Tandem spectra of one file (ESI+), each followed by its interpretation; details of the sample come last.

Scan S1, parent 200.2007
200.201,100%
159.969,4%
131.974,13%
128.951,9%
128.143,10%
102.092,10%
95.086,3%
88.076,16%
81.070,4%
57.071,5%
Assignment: C12H26NO+; most likely C12H25NO as [M+H]+. No structure assigned. Confidence 0.92. RT 5.2 min.
Assigned peaks: 200.201 precursor; 128.143 C8H18N+ loss of C4H8O; 102.092 C5H12NO+ loss of C7H14; 95.086 C7H11+; 88.076 C4H10NO+; 81.070 C6H9+; 57.071 C4H9+

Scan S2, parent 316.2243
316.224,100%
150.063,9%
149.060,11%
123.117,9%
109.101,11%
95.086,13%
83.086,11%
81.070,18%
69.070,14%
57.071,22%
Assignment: The ion is C18H31NNaO2+. Another ion of the same compound would help confirm this. Confidence 0.95. RT 5.1 min.
Assigned peaks: 316.224 precursor; 149.060 C9H9O2+; 123.117 C9H15+; 109.101 C8H13+; 95.086 C7H11+; 83.086 C6H11+; 81.070 C6H9+; 69.070 C5H9+; 57.071 C4H9+

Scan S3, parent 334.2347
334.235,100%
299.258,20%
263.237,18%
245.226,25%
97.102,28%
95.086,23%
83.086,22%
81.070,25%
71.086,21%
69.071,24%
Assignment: The ion is C18H33NNaO3+. Another ion of the same compound would help confirm this. Confidence 0.91. RT 5.1 min.
Assigned peaks: 334.235 precursor; 263.237 C18H31O+ loss of H2NNaO2; 245.226 C18H29+ loss of H4NNaO3; 97.102 C7H13+; 95.086 C7H11+; 83.086 C6H11+; 81.070 C6H9+; 71.086 C5H11+; 69.071 C5H9+

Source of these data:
Source: Homo sapiens
MS platform: Q Exactive
Study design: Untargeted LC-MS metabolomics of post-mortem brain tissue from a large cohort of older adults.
Material: brain tissue
Study: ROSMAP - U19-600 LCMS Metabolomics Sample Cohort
Keywords: brain
